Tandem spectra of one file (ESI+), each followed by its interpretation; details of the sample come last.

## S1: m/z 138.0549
abundant (>40%): 138.055 [precursor]
less abundant (10-40%): 92.051, 93.057 [C6H7N+•], 94.066 [C6H8N+ loss of CO2], 110.061 [C6H8NO+ loss of CO]
low abundance (<10%): 65.040, 78.036, 79.043, 80.051, 95.069, 96.046, 119.036, 136.040
Annotation: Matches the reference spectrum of Trigonelline. Formula C7H7NO2, ion [M+H]+, structure C[n+]1cccc(C(=O)[O-])c1. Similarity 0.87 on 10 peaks. Retention 17 s.

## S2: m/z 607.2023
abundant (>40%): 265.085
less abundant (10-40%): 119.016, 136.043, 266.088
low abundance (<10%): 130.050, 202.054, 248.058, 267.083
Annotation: No annotation. Retention 22 s.

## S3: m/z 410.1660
abundant (>40%): 85.030, 127.039 [C6H7O3+], 145.050 [C6H9O4+], 248.113 [C10H18NO6+ loss of C6H10O5]
less abundant (10-40%): 97.029 [C5H5O2+], 109.029 [C6H5O2+], 163.059 [C6H11O5+]
low abundance (<10%): 91.039 [C3H7O3+], 99.044 [C5H7O2+], 115.040 [C5H7O3+], 144.065 [C6H10NO3+], 146.053, 230.103 [C10H16NO5+ loss of C6H12O6], 249.116
Annotation: Composition C16H28NO11+; not identified further. Likely class: Organooxygen compounds. Retention 27 s.
Structure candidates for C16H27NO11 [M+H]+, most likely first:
  Linustatin, CC(C)(C#N)OC1OC(COC2OC(CO)C(O)C(O)C2O)C(O)C(O)C1O (27%)
  not listed (73%)

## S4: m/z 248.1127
abundant (>40%): 97.029 [C5H5O2+ loss of C5H13NO4], 152.071 [C8H10NO2+ loss of C2H8O4], 248.112 [precursor]
less abundant (10-40%): 84.046, 85.029 [C4H5O2+ loss of C6H13NO4], 110.060 [C6H8NO+ loss of C4H10O5], 126.055 [C6H8NO2+ loss of C4H10O4], 127.040 [C6H7O3+ loss of C4H11NO3], 138.054 [C7H8NO2+ loss of C3H10O4], 144.065 [C6H10NO3+ loss of C4H8O3], 145.050 [C6H9O4+ loss of C4H9NO2], 162.075, 184.096 [C9H14NO3+ loss of CH2O2 + H2O], 230.103 [C10H16NO5+ loss of H2O]
Annotation: Composition C10H18NO6+; not identified further. Retention 27 s.
Structure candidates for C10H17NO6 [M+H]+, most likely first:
  Linamarin, CC(C)(C#N)OC1OC(CO)C(O)C(O)C1O (24%)
  C=C(C)C(=O)NC(C=O)C(O)C(O)C(O)CO (12%)
  CC=CC(=O)NC1C(O)OC(CO)C(O)C1O (in silico) (5%)
  not listed (59%)

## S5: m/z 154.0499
abundant (>40%): 154.050 [precursor]
less abundant (10-40%): 108.045 [C6H6NO+ loss of CH2O2], 110.061 [C6H8NO+ loss of CO2], 126.055 [C6H8NO2+ loss of CO]
low abundance (<10%): 78.035, 110.020, 140.034 [C6H6NO3+ loss of CH2]
Annotation: Likely formula C7H7NO3 ([M+H]+, ion C7H8NO3+). Likely class: Pyridines and derivatives. Retention 35 s.
Structure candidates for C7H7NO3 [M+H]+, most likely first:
  1-Methyl-6-oxo-1,6-dihydropyridine-3-carboxylic acid, Cn1cc(C(=O)O)ccc1=O (18%)
  not listed (82%)

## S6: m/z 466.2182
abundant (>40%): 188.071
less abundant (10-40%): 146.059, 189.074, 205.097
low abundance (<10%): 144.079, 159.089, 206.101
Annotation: No confident match or formula. Retention 56 s.

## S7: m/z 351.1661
abundant (>40%): 145.029 [C9H5O2+], 177.055 [C10H9O3+ loss of C6H14N4O2]
less abundant (10-40%): 175.118
low abundance (<10%): 117.037, 158.094, 178.057, 351.164 [precursor]
Annotation: Likely formula C16H22N4O5 ([M+H]+, ion C16H23N4O5+). Likely class: Carboxylic acids and derivatives. Retention 150 s.
Structure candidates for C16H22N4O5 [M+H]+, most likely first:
  COc1cc(C=CC(=O)NC(CCCNC(=N)N)C(=O)O)ccc1O (in silico) (20%)
  COc1ccc(C=CC(=O)NC(CCCN=C(N)N)C(=O)O)cc1O (6%)
  not listed (74%)

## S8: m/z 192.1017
abundant (>40%): 150.092 [C9H12NO+ loss of C2H2O], 192.103 [precursor]
less abundant (10-40%): 107.049 [C7H7O+ loss of C4H7NO], 107.074 [C7H9N+•], 108.082 [C7H10N+ loss of C4H4O2], 134.060 [C8H8NO+ loss of C3H6O], 135.043 [C8H7O2+ loss of C3H7N], 149.084 [C9H11NO+•]
low abundance (<10%): 148.071
Annotation: Composition C11H14NO2+; not identified further. Retention 164 s.

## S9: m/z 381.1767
abundant (>40%): 175.039 [C10H7O3+], 207.065 [C11H11O4+ loss of C6H14N4O2]
less abundant (10-40%): 147.043 [C7H5N3O+•], 175.118, 381.177 [precursor]
low abundance (<10%): 116.071 [C5H10NO2+], 119.049 [C8H7O+], 176.047, 179.074, 201.102 [C12H13N2O+ loss of C5H12N2O5], 208.069
Annotation: Likely formula C17H24N4O6 ([M+H]+, ion C17H25N4O6+). Retention 178 s.
Structure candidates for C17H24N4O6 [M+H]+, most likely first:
  COc1cc(C=CC(=O)NC(CCCNC(=N)N)C(=O)O)cc(OC)c1O (in silico) (13%)
  not listed (87%)

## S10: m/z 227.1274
abundant (>40%): 107.086 [C8H11+ loss of C4H8O4], 131.086 [C10H11+ loss of C2H8O4], 149.096 [C10H13O+ loss of C2H6O3]
less abundant (10-40%): 79.055 [C6H7+ loss of C6H12O4], 91.056, 93.071 [C7H9+ loss of C5H10O4], 105.070 [C8H9+ loss of C4H10O4], 107.050 [C7H7O+ loss of C5H12O3], 119.086 [C9H11+ loss of C3H8O4], 121.066 [C8H9O+ loss of C4H10O3], 121.101 [C9H13+ loss of C3H6O4], 145.101 [C11H13+ loss of CH6O4], 163.111 [C11H15O+ loss of CH2O2 + H2O], 191.107 [C12H15O2+ loss of 2 H2O]
Annotation: [M+H]+, C12H18O4, O=C(O)CC1CCC(=O)C1CC=CCCO, 12-hydroxyjasmonic acid [level 2]. Retention 191 s.

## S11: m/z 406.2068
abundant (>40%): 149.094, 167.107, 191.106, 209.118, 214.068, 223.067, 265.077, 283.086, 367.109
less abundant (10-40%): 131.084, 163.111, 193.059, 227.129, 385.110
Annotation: No confident match or formula. Retention 193 s.

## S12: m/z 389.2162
abundant (>40%): 125.096 [C8H13O+], 149.096 [C10H13O+], 153.090, 209.154 [C13H21O2+ loss of C6H12O6]
less abundant (10-40%): 95.086 [C7H11+], 107.085 [C8H11+], 133.101 [C10H13+], 137.098, 149.133 [C11H17+], 150.101, 151.111 [C10H15O+], 163.148 [C12H19+], 191.143 [C13H19O+ loss of C6H14O7], 210.156
Annotation: Likely formula C19H32O8 ([M+H]+, ion C19H33O8+). Likely class: Fatty Acyls. Retention 196 s.

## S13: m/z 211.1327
abundant (>40%): 105.071 [C8H9+ loss of C4H10O3], 109.066 [C7H9O+ loss of C5H10O2], 133.101 [C10H13+ loss of C2H6O3], 151.112 [C10H15O+ (piece *C1CCC(=O)C1CC=CCC)]
less abundant (10-40%): 79.055 [C6H7+ loss of C6H12O3], 81.071, 91.055, 93.069 [C7H9+ loss of C5H10O3], 95.049 [C6H7O+ loss of C6H12O2], 109.101 [C8H13+ loss of C4H6O3], 119.087, 131.087, 137.058, 147.117 [C11H15+ loss of CH2O2 + H2O]
Annotation: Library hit: Jasmonic acid; C12H18O3; [M+H]+; CCC=CCC1C(=O)CCC1CC(=O)O. Retention 200 s.

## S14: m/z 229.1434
abundant (>40%): 133.101 [C10H13+ loss of C2H8O4], 151.112 [C10H15O+ loss of C2H6O3]
less abundant (10-40%): 91.055, 93.070 [C7H9+ loss of C5H12O4], 105.071 [C8H9+ loss of C4H12O4], 109.064 [C7H9O+ loss of C5H12O3], 119.086 [C9H11+ loss of C3H10O4], 131.087, 147.115, 149.096 [C10H13O+ loss of C2H8O3], 155.071 [C8H11O3+ loss of C4H10O]
low abundance (<10%): 81.070 [C6H9+ loss of C6H12O4], 95.051, 134.103
Annotation: Likely formula C12H20O4 ([M+H]+, ion C12H21O4+). Retention 201 s.
Structure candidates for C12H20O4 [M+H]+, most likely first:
  11-hydroxy-9,10-dihydrojasmonic acid, CC(O)CCCC1C(=O)CCC1CC(=O)O (9%)
  12-hydroxy-9,10-dihydrojasmonic acid, O=C(O)CC1CCC(=O)C1CCCCCO (6%)
  CCC(O)CCC1C(=O)CCC1CC(=O)O (in silico) (3%)
  not listed (82%)

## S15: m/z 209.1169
abundant (>40%): 79.055 [C6H7+ loss of C6H10O3], 91.055 [C7H7+ loss of C5H10O3], 105.071 [C8H9+ loss of C4H8O3], 107.086 [C8H11+ loss of C4H6O3], 131.086 [C10H11+ loss of C2H6O3], 149.097 [C10H13O+ loss of C2H4O2]
less abundant (10-40%): 93.071 [C7H9+ loss of C5H8O3], 105.046, 107.051, 117.070 [C9H9+ loss of C3H8O3], 121.065 [C8H9O+ loss of C4H8O2], 121.100, 129.071 [C10H9+ loss of C2H8O3], 145.101 [C11H13+ loss of CH2O2 + H2O]
Annotation: Composition C12H17O3+; not identified further. Retention 204 s.

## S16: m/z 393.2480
abundant (>40%): 177.164 [C13H21+]
less abundant (10-40%): 107.086 [C8H11+], 121.101 [C9H13+], 195.174 [C13H23O+ loss of C6H14O7], 213.185 [C13H25O2+ loss of C6H12O6]
low abundance (<10%): 95.086 [C7H11+], 109.104, 135.117 [C10H15+], 137.132 [C10H17+], 151.149, 154.050, 165.167, 178.169, 231.195 [C13H27O3+ loss of C6H10O5]
Annotation: Likely formula C19H36O8 ([M+H]+, ion C19H37O8+). Retention 213 s.

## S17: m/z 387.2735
abundant (>40%): 205.131 [C10H18N2NaO+ loss of C10H18N2O]
less abundant (10-40%): 178.120 [C9H17NNaO+], 206.135
low abundance (<10%): 196.128
Annotation: Composition C20H36N4NaO2+; not identified further. Retention 249 s.

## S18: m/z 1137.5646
abundant (>40%): 421.347 [C30H45O+], 439.357 [C30H47O2+]
less abundant (10-40%): 163.060 [C6H11O5+], 422.350, 440.361, 457.367 [C30H49O3+], 597.379, 615.387
low abundance (<10%): 141.018 [C6H5O4+], 145.049 [C6H9O4+], 205.158 [C14H21O+], 233.189 [C16H25O+], 381.316 [C27H41O+], 458.371
Annotation: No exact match. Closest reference: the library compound, CC1(C)CC2C3=CCC4C5(C)CCC(OC6OC(C(=O)O)C(O)C(O)C6OC6OC(CO)C(O)C(O)C6O)C(C)(CO)C5CCC4(C)C3(C)CCC2(C)C(OC2OCC(O)C(OC3OC(CO)C(O)C(O)C3O)C2O)C1O ([M+H]+ 1107.5582), shifted by +30.0106 (+CH2O). So [M+H]+ of C54H88O25. The formula is firmer than the structure. Retention 256 s.

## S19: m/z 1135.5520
abundant (>40%): 419.331 [C30H43O+], 437.341 [C30H45O2+]
less abundant (10-40%): 145.049 [C6H9O4+], 163.060 [C6H11O5+], 231.175 [C16H23O+], 407.333 [C29H43O+], 409.347 [C29H45O+], 420.336, 421.346 [C30H45O+], 438.346, 439.356 [C30H47O2+], 455.352 [C30H47O3+]
low abundance (<10%): 141.018 [C6H5O4+], 440.361
Annotation: Likely formula C54H86O25 ([M+H]+, ion C54H87O25+). Retention 265 s.

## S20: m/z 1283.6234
abundant (>40%): 163.060 [C6H11O5+], 423.362 [C30H47O+]
less abundant (10-40%): 145.049 [C6H9O4+], 321.081 [C12H17O10+], 325.113 [C12H21O10+], 405.352 [C30H45+], 424.366, 441.372 [C30H49O2+], 442.377, 599.394
low abundance (<10%): 127.039 [C6H7O3+], 141.019 [C6H5O4+], 203.179 [C15H23+], 339.093 [C12H19O11+]
Annotation: Composition C60H99O29+; not identified further. Retention 265 s.

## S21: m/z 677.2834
abundant (>40%): 204.066 [C11H10NO3+], 325.118 [C18H17N2O4+], 474.167 [C26H24N3O6+], 627.246 [C34H35N4O8+ loss of CH6O2]
less abundant (10-40%): 166.085 [C7H10N4O+•], 285.121 [C13H19NO6+•], 303.133 [C13H21NO7+•], 357.144 [C19H21N2O5+], 462.167 [C25H24N3O6+], 475.171, 506.199 [C32H28NO5+ loss of C3H13N3O5], 585.236 [C32H33N4O7+ loss of C3H8O3], 609.235 [C34H33N4O7+ loss of CH8O3], 628.249
Annotation: Likely formula C35H40N4O10 ([M+H]+, ion C35H41N4O10+). Likely class: Tetrapyrroles and derivatives. Retention 269 s.
Structure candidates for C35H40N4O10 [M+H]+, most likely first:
  Ep-PxB-3, COC(=O)C1C(=O)c2c([nH]c(Cc3[nH]c(C=O)c(C)c3CCO)c2C)C1c1[nH]c(C=C2NC(=O)C(C(O)CO)=C2C)c(C)c1CCC(=O)O (in silico) (11%)
  not listed (89%)

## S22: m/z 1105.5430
abundant (>40%): 419.331 [C30H43O+], 437.341 [C30H45O2+]
less abundant (10-40%): 145.049 [C6H9O4+], 163.060 [C6H11O5+], 231.174 [C16H23O+], 407.331 [C29H43O+], 409.346 [C29H45O+], 420.334, 438.346, 455.352 [C30H47O3+]
low abundance (<10%): 141.018 [C6H5O4+], 379.299 [C27H39O+], 456.356, 613.374 [C36H53O8+]
Annotation: Likely formula C53H84O24 ([M+H]+, ion C53H85O24+). Retention 276 s.

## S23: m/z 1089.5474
abundant (>40%): 419.331 [C30H43O+], 437.342 [C30H45O2+]
less abundant (10-40%): 205.160 [C14H21O+], 231.173, 407.331 [C29H43O+], 409.346 [C29H45O+], 420.334, 421.346 [C30H45O+], 438.343, 439.356 [C30H47O2+], 455.353 [C30H47O3+], 1041.417, 1042.427
low abundance (<10%): 141.019 [C6H5O4+]
Annotation: Composition C53H85O23+; not identified further. Retention 281 s.
Structure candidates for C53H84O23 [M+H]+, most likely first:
  CC1OC(OC(=O)C23CCC(C)(C)CC2C2=CCC4C5(C)CCC(OC6OC(C(=O)O)C(O)C(O)C6OC6OC(CO)C(O)C(O)C6OC6OCC(O)C(O)C6O)C(C)(C)C5CCC4(C)C2(C)CC3O)C(O)C(O)C1O (21%)
  gordonoside M, CC1OC(OC2C(OC3C(O)C(OC4CCC5(C)C(CCC6(C)C5CC=C5C7CC(C)(C)CCC7(C(=O)OC7OC(CO)C(O)C(O)C7O)C(O)CC56C)C4(C)C)OC(C(=O)O)C3O)OCC(O)C2O)C(O)C(O)C1O (3%)
  Kalopanax-Saponin F, CC1(C)CCC2(C(=O)OC3OC(CO)C(O)C(O)C3O)CCC3(C)C(=CCC4C5(C)CCC(OC6OC(C(=O)O)C(O)C(OC7OC(CO)C(O)C(O)C7O)C6OC6OCC(O)C(O)C6O)C(C)(C)C5CCC43C)C2C1 (3%)
  not listed (73%)

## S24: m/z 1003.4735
abundant (>40%): 467.315 [C30H43O4+], 485.326 [C30H45O5+]
less abundant (10-40%): 141.018 [C6H5O4+], 145.049 [C6H9O4+], 163.060 [C6H11O5+], 189.164 [C14H21+], 233.154 [C15H21O2+], 421.310 [C29H41O2+], 427.285 [C27H39O4+], 439.320 [C29H43O3+], 468.319, 486.329
low abundance (<10%): 203.179 [C15H23+], 219.137
Annotation: Likely formula C48H74O22 ([M+H]+, ion C48H75O22+). Retention 282 s.

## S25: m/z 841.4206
abundant (>40%): 467.316 [C30H43O4+]
less abundant (10-40%): 141.018 [C6H5O4+], 149.132 [C11H17+], 163.060 [C6H11O5+], 189.163 [C14H21+], 203.178, 219.138 [C14H19O2+], 233.154 [C15H21O2+], 421.312 [C29H41O2+], 427.286 [C27H39O4+], 439.320 [C29H43O3+], 468.320, 485.326 [C30H45O5+], 486.329
Annotation: Likely formula C42H64O17 ([M+H]+, ion C42H65O17+). Retention 295 s.

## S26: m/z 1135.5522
abundant (>40%): 437.342 [C30H45O2+], 455.352 [C30H47O3+]
less abundant (10-40%): 141.018 [C6H5O4+], 145.050 [C6H9O4+], 159.029 [C6H7O5+], 163.060 [C6H11O5+], 203.181, 235.169 [C15H23O2+], 321.080, 339.096, 397.310 [C27H41O2+], 409.346 [C29H45O+], 438.343, 456.354
Annotation: Likely formula C54H86O25 ([M+H]+, ion C54H87O25+). Retention 296 s.

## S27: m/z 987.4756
abundant (>40%): 451.319 [C30H43O3+], 469.332 [C30H45O4+]
less abundant (10-40%): 141.018 [C6H5O4+], 145.049 [C6H9O4+], 163.060 [C6H11O5+], 203.180 [C15H23+], 207.173, 405.313, 411.289 [C27H39O3+], 423.324, 424.330, 433.308, 452.323, 470.334
Annotation: Likely formula C48H74O21 ([M+H]+, ion C48H75O21+). Retention 301 s.
Structure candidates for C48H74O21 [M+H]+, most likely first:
  CC1(C(=O)O)CC(=O)C2(C)CCC3(C)C(=CCC4C5(C)CCC(OC6OC(C(=O)O)C(O)C(O)C6OC6OC(CO)C(O)C(O)C6OC6OC(CO)C(O)C(O)C6O)C(C)(CO)C5CCC43C)C2C1 (13%)
  not listed (87%)

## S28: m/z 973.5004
abundant (>40%): 419.331 [C30H43O+], 437.342 [C30H45O2+]
less abundant (10-40%): 145.049 [C6H9O4+], 163.060 [C6H11O5+], 231.174 [C16H23O+], 409.347 [C29H45O+], 420.335, 438.345, 455.353 [C30H47O3+]
low abundance (<10%): 141.018 [C6H5O4+], 379.299 [C27H39O+], 407.331 [C29H43O+], 456.355, 595.364 [C36H51O7+]
Annotation: Likely formula C48H76O20 ([M+H]+, ion C48H77O20+). Retention 313 s.

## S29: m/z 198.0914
abundant (>40%): 154.065 [C11H8N+ loss of C2H4O], 155.072, 198.091 [precursor]
less abundant (10-40%): 91.055 [C7H7+ loss of C6H5NO], 128.062 [C10H8+•], 130.066 [C9H8N+ loss of C4H4O], 142.068, 143.079, 152.062 [C12H8+•], 153.070 [C12H9+ loss of CH3NO], 156.079, 168.081 [C12H10N+ loss of CH2O], 170.096 [C12H12N+ loss of CO], 183.067
Annotation: Composition C13H12NO+; not identified further. Retention 340 s.

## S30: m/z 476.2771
abundant (>40%): 335.257 [C21H35O3+ loss of C2H8NO4P]
less abundant (10-40%): 184.073 [C5H15NO4P+], 304.264 [C20H34NO+ loss of C3H9O6P], 336.261
low abundance (<10%): 95.086 [C7H11+], 98.985, 107.086 [C8H11+], 109.102, 121.102 [C9H13+], 135.116 [C10H15+], 173.021 [C3H10O6P+], 216.063, 261.220, 305.267
Annotation: Composition C23H43NO7P+; not identified further. Retention 389 s.

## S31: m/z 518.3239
abundant (>40%): 184.073 [C5H15NO4P+]
less abundant (10-40%): 104.107 [C5H14NO+], 518.324 [precursor]
low abundance (<10%): 86.097 [C5H12N+], 125.000 [C2H6O4P+], 185.076, 500.313 [C26H47NO6P+ loss of H2O]
Annotation: Level 3: LPC 18:3 | C26H48NO7P | [M+H]+. Double-bond position and branching are not determined. Retention 392 s.

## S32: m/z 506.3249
abundant (>40%): 184.073 [C5H15NO4P+], 335.257 [C21H35O3+ loss of C4H14NO4P]
less abundant (10-40%): 104.108 [C5H14NO+], 506.324 [precursor]
low abundance (<10%): 72.081 [C4H10N+], 86.097 [C5H12N+], 155.009, 170.054, 173.022, 185.076, 261.226, 323.253, 336.260, 337.267
Annotation: LPC 17:2, C25H48NO7P, [M+H]+; lysophosphatidylcholine by its class-specific fragments. Retention 395 s.

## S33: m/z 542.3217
abundant (>40%): 483.248 [C23H41NaO7P+ loss of C3H9N]
less abundant (10-40%): 104.108 [C5H14NO+], 146.982 [C2H5NaO4P+], 337.273 [C21H37O3+], 484.252, 542.322 [precursor]
low abundance (<10%): 86.098, 184.074, 337.204, 338.276, 473.196, 502.330 [C26H49NO6P+ loss of HNaO], 539.313, 539.815
Annotation: Likely formula C26H50NO7P ([M+Na]+, ion C26H50NNaO7P+). Retention 411 s.

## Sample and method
Source given for the study: food metagenome
Acquired on: maXis
Study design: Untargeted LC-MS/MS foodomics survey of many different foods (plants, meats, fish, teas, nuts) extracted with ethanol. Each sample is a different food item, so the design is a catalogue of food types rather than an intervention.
Sample metadata: method: C18 RP-UHPLC, positive mode, Bruker maXis Impact; food type: Lima_beans_dry_cooked_NS_as_to_fat_added_in_cooking; extract: ethanol; material: baby lima beans; setting: food
Project: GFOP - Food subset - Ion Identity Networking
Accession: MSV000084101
